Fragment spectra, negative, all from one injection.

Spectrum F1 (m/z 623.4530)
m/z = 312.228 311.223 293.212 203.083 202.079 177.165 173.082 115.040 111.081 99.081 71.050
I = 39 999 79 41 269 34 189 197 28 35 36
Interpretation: The ion is C36H63O8-. Likely class: Fatty Acyls. Confidence 0.98.
Assigned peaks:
311.223: C18H31O4-
293.212: C18H29O3-
173.082: C8H13O4-
115.040: C5H7O3-

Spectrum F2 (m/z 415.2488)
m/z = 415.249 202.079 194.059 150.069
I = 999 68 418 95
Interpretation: Likely formula C25H36O5 ([M-H]-, ion C25H35O5-). Likely class: Prenol lipids. Confidence 0.98.
Possible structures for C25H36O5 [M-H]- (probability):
0.21 CC(=CCC1(C)C(=O)C(C)=C(O)C(C(=O)O)=C1C)CCC=C(C)CCC1OC1(C)C
0.04 COC(=O)C1=C(C)C(C)(CC=C(C)CCC=C(C)CCC2OC2(C)C)C(=O)C=C1O
0.03 CC1=C2OC3(CC2(C)C(C)=C(C(=O)O)C1=O)C(C)CCC1C(C)(C)C(O)CCC13C
0.72 something else
Assigned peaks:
415.249: precursor
194.059: C10H10O4-•
150.069: C9H10O2-•

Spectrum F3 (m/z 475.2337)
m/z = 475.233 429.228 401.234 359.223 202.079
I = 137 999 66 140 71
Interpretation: The ion is C26H35O8-. Confidence 1.00.
Assigned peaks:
475.233: precursor
429.228: C25H33O6-
401.234: C24H33O5-
359.223: C22H31O4-

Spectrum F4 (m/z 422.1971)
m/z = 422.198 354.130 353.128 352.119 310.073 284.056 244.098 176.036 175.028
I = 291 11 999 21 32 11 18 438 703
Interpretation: The ion is C25H28NO5-. Confidence 0.99.
Assigned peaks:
422.198: precursor
353.128: C20H19NO5-•
176.036: C9H6NO3-
175.028: C9H5NO3-•

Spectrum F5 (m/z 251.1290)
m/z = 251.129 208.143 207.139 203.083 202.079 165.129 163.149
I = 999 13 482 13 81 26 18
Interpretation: Likely formula C14H20O4 ([M-H]-, ion C14H19O4-). Likely class: Benzene and substituted derivatives. Confidence 1.00.
Possible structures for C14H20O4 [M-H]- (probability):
0.15 2-heptyl-4,6-dihydroxybenzoic acid, CCCCCCCc1cc(O)cc(O)c1C(=O)O (in silico)
0.14 4-methylidene-2-octyl-5-oxofuran-3-carboxylic acid, C=C1C(=O)OC(CCCCCCCC)=C1C(=O)O
0.05 4-heptyl-2,6-dihydroxybenzoic acid, CCCCCCCc1cc(O)c(C(=O)O)c(O)c1
0.04 2,4-dihydroxy-6-(5-methylhexyl)benzoic acid, CC(C)CCCCc1cc(O)cc(O)c1C(=O)O
0.62 something else
Assigned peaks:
251.129: precursor
207.139: C13H19O2-
165.129: C11H17O-

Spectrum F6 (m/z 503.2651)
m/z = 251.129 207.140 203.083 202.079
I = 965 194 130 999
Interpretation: The ion is C28H39O8-. Confidence 0.97.
Assigned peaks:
251.129: C14H19O4-
207.140: C13H19O2-

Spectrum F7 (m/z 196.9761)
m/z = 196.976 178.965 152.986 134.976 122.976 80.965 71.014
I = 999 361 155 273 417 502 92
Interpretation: Likely formula C4H6O7S ([M-H]-, ion C4H5O7S-). Confidence 1.00.
Possible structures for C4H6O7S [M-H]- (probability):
0.07 Sulfosuccinic acid, O=C(O)CC(C(=O)O)S(=O)(=O)O
0.06 O=C(O)C(=O)C(O)CS(=O)(=O)O (in silico)
0.87 something else
Assigned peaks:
196.976: precursor
178.965: C4H3O6S-
152.986: C3H5O5S-
134.976: C3H3O4S-
122.976: C2H3O4S-
80.965: HO3S-
71.014: C3H3O2-

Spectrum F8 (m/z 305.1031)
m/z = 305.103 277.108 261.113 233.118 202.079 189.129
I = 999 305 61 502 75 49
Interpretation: Likely formula C16H18O6 ([M-H]-, ion C16H17O6-). Confidence 0.98.
Possible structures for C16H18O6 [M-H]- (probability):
0.35 O=C1OC(=O)C2CC(C3CCC4C(=O)OC(=O)C4C3)CCC12
0.08 O=C1OC(=O)C2C1CCCC2C1CCCC2C(=O)OC(=O)C21
0.07 O=C1OC(=O)C2CC(C3CCCC4C(=O)OC(=O)C43)CCC12
0.06 CC1C2CC(C3CC4C(=O)OC(=O)C4CC23)C1C(=O)OC=O
0.03 O=C1OC(=O)C23C(=O)OC(=O)C2(C2CCCCC2)CCCC13
0.41 something else
Assigned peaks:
305.103: precursor
277.108: C15H17O5-
261.113: C15H17O4-
233.118: C14H17O3-
189.129: C13H17O-

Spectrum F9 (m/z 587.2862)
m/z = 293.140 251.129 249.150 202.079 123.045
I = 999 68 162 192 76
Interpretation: The ion is C32H43O10-. Confidence 0.96.
Assigned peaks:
293.140: C16H21O5-
251.129: C14H19O4-
249.150: C15H21O3-
123.045: C7H7O2-

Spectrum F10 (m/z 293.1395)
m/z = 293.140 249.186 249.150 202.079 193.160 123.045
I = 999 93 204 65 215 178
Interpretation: The ion is C16H21O5-. Confidence 1.00.
Possible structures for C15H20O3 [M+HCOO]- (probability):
0.28 CC1=C2C(=CC(C)(C)C2O)C(=O)C(C)(O)C12CC2
0.72 something else
Assigned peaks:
293.140: precursor
249.150: C15H21O3-
193.160: C13H21O-
123.045: C7H7O2-

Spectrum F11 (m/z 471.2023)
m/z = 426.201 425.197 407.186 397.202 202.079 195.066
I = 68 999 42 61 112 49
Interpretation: The ion is C26H31O8-. Confidence 1.00.
Assigned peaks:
425.197: C25H29O6-
407.186: C25H27O5-
397.202: C24H29O5-
195.066: C10H11O4-

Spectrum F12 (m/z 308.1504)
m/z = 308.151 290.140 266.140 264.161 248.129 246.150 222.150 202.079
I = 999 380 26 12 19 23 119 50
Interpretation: Likely formula C16H23NO5 ([M-H]-, ion C16H22NO5-). Confidence 0.98.
Assigned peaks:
308.151: precursor
290.140: C16H20NO4-
266.140: C14H20NO4-
248.129: C14H18NO3-
246.150: C15H20NO2-
222.150: C13H20NO2-

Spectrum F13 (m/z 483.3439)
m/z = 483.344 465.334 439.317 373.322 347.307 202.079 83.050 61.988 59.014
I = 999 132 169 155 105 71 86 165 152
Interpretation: Best ion formula, uncertain: C26H47N2O6-. Confidence 0.75.
Assigned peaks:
483.344: precursor
465.334: C26H45N2O5-
439.317: C24H43N2O5-
373.322: C24H41N2O-
347.307: C22H39N2O-
83.050: C5H7O-
59.014: C2H3O2-

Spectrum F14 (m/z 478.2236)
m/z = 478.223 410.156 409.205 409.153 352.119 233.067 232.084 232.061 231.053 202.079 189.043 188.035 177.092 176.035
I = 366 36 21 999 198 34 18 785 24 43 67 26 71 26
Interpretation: The ion is C28H32NO6-. Confidence 0.98.
Assigned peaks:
478.223: precursor
409.153: C23H23NO6-•
352.119: C20H18NO5-
232.061: C12H10NO4-
177.092: C11H13O2-

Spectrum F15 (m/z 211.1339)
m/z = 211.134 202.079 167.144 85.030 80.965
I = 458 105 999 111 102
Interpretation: Likely formula C12H20O3 ([M-H]-, ion C12H19O3-). Confidence 0.99.
Assigned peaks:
211.134: precursor
167.144: C11H19O-
85.030: C4H5O2-

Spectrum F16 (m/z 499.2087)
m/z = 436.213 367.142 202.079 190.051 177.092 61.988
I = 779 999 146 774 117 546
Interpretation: Best ion formula, uncertain: C26H31N2O8-. Confidence 0.71.
Assigned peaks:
367.142: C21H21NO5-•
190.051: C10H8NO3-
177.092: C11H13O2-

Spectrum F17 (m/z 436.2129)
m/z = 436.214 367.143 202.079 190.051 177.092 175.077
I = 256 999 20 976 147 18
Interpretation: The ion is C26H30NO5-. Confidence 0.97.
Assigned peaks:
436.214: precursor
367.143: C21H21NO5-•
190.051: C10H8NO3-
177.092: C11H13O2-

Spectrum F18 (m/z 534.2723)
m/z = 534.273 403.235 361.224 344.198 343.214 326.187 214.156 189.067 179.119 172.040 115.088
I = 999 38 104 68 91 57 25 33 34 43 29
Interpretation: Likely formula C29H37N5O5 ([M-H]-, ion C29H36N5O5-). Confidence 0.97.
Assigned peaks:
534.273: precursor
403.235: C21H31N4O4-
361.224: C19H29N4O3-
344.198: C19H26N3O3-
343.214: C19H27N4O2-
326.187: C19H24N3O2-
214.156: C10H20N3O2-
189.067: C10H9N2O2-
179.119: C10H15N2O-
172.040: C10H6NO2-
115.088: C5H11N2O-

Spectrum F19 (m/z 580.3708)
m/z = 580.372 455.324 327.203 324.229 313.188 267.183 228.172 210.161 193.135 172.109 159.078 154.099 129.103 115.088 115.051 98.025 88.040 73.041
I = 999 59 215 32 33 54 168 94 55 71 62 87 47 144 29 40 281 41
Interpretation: Likely formula C29H51N5O7 ([M-H]-, ion C29H50N5O7-). Likely class: Peptidomimetics. Confidence 0.94.
Assigned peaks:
580.372: precursor
455.324: C23H43N4O5-
327.203: C15H27N4O4-
324.229: C17H30N3O3-
313.188: C14H25N4O4-
267.183: C13H23N4O2-
228.172: C11H22N3O2-
210.161: C11H20N3O-
193.135: C11H17N2O-
172.109: C7H14N3O2-
159.078: C6H11N2O3-
154.099: C7H12N3O-
129.103: C6H13N2O-
115.088: C5H11N2O-
115.051: C4H7N2O2-
98.025: C4H4NO2-
88.040: C3H6NO2-
73.041: C2H5N2O-

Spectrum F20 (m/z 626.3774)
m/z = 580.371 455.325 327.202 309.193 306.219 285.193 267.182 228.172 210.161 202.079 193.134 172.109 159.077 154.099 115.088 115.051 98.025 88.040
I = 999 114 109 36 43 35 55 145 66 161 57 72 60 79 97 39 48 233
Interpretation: The ion is C30H52N5O9-. Likely class: Peptidomimetics. Confidence 0.99.
Assigned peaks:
580.371: C29H50N5O7-
455.325: C23H43N4O5-
327.202: C14H31O8-
306.219: C17H28N3O2-
228.172: C11H22N3O2-
210.161: C11H20N3O-
193.134: C11H17N2O-
172.109: C7H14N3O2-
159.077: C6H11N2O3-
154.099: C7H12N3O-
115.088: C5H11N2O-
98.025: C4H4NO2-
88.040: C3H6NO2-

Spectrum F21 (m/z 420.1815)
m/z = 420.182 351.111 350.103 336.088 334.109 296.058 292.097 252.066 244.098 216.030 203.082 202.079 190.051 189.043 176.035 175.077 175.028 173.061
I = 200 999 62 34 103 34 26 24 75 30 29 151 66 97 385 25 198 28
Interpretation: The ion is C25H26NO5-. Confidence 0.97.
Assigned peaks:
420.182: precursor
351.111: C20H17NO5-•
350.103: C20H16NO5-
334.109: C20H16NO4-
244.098: C14H14NO3-
190.051: C10H8NO3-
176.035: C9H6NO3-
175.028: C9H5NO3-•

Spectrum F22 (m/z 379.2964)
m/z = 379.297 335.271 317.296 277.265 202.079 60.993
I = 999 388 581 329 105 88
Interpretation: Likely formula C22H40N2O3 ([M-H]-, ion C22H39N2O3-). Confidence 0.73.
Possible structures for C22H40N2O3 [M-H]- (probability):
0.15 CCCCCCCCCCCCCCCc1nccn1C(C(=O)O)C(C)O (in silico)
0.85 something else
Assigned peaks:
379.297: precursor
335.271: C20H35N2O2-
317.296: C21H37N2-
277.265: C18H33N2-
60.993: CHO3-

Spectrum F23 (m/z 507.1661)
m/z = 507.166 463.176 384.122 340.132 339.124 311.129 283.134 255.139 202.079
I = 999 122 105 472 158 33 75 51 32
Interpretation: Likely formula C28H28O9 ([M-H]-, ion C28H27O9-). Confidence 0.78.
Assigned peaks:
507.166: precursor
463.176: C27H27O7-
384.122: C21H20O7-•
340.132: C20H20O5-•
339.124: C20H19O5-
311.129: C19H19O4-
283.134: C18H19O3-
255.139: C17H19O2-

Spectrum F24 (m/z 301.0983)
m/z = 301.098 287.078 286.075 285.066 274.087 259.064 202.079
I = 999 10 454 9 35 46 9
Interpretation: The ion is C19H13N2O2-. Confidence 1.00.
Assigned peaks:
301.098: precursor
286.075: C18H10N2O2-•
274.087: C18H12NO2-
259.064: C17H9NO2-•

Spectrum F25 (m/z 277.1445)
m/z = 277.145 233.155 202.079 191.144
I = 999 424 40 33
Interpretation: Likely formula C16H22O4 ([M-H]-, ion C16H21O4-). Confidence 0.99.
Possible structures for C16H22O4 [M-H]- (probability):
0.10 3-heptyl-6,8-dihydroxy-3,4-dihydroisochromen-1-one, CCCCCCCC1Cc2cc(O)cc(O)c2C(=O)O1
0.07 O=C1CCCCCCCCCCc2cc(O)c1c(=O)o2
0.83 something else
Assigned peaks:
277.145: precursor
233.155: C15H21O2-
191.144: C13H19O-

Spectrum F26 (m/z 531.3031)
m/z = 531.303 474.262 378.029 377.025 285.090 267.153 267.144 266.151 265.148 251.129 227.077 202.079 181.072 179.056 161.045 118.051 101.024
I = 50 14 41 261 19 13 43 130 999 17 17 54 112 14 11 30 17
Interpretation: The ion is C24H51O8S2-. Likely class: Organic sulfuric acids and derivatives. This ion alone may not settle the call. Confidence 0.96.
Assigned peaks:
531.303: precursor
265.148: C12H25O4S-

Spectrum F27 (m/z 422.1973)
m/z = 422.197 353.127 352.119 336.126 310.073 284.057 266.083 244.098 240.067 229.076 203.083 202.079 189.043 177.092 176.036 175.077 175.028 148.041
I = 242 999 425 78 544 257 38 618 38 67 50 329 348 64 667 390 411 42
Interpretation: Ion C25H28NO5-; neutral C25H29NO5, RDBE 12; structure open.
Assigned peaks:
422.197: precursor
353.127: C20H19NO5-•
352.119: C20H18NO5-
310.073: C17H12NO5-
284.057: C15H10NO5-
244.098: C14H14NO3-
189.043: C10H7NO3-•
177.092: C11H13O2-
176.036: C9H6NO3-
175.077: C11H11O2-
175.028: C9H5NO3-•
148.041: C8H6NO2-

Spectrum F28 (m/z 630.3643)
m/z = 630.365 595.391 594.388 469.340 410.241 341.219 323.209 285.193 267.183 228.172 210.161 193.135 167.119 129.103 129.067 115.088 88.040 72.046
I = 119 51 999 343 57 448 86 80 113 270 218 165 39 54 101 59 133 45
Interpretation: Likely formula C30H53N5O7 ([M+Cl]-, ion C30H53ClN5O7-). Likely class: Peptidomimetics. Confidence 0.94.
Possible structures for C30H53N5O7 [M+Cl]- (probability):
0.14 emericellamide D, CCCCCCC(C)C1CC(=O)NCC(=O)NC(C(C)C)C(=O)NC(CC(C)C)C(=O)NC(C)C(=O)NC(C)C(=O)O1
0.11 emericellamide C, CCCCCCCC1OC(=O)C(C)NC(=O)C(C)NC(=O)C(CC(C)C)NC(=O)C(C(C)C)NC(=O)CNC(=O)C1C
0.09 CCCCCCCCC1CC(=O)NCC(=O)NC(C(C)C)C(=O)NC(CC(C)C)C(=O)NC(C)C(=O)NC(C)C(=O)O1 (in silico)
0.04 CCCCCCC(C)C1OC(=O)CNC(=O)C(C)NC(=O)C(CC(C)C)NC(=O)C(C(C)C)NC(=O)CNC(=O)C1C
0.62 something else
Assigned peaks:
630.365: precursor
594.388: C30H52N5O7-
469.340: C24H45N4O5-
410.241: C19H32N5O5-
341.219: C16H29N4O4-
323.209: C16H27N4O3-
285.193: C13H25N4O3-
267.183: C13H23N4O2-
228.172: C11H22N3O2-
210.161: C11H20N3O-
193.135: C11H17N2O-
129.103: C6H13N2O-
129.067: C5H9N2O2-
115.088: C5H11N2O-
88.040: C3H6NO2-
72.046: C3H6NO-

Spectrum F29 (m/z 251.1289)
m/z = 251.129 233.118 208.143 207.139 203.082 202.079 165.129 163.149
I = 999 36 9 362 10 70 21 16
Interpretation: The ion is C14H19O4-. Likely class: Benzene and substituted derivatives. Confidence 1.00.
Assigned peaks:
251.129: precursor
233.118: C14H17O3-
207.139: C13H19O2-
165.129: C11H17O-
163.149: C12H19-
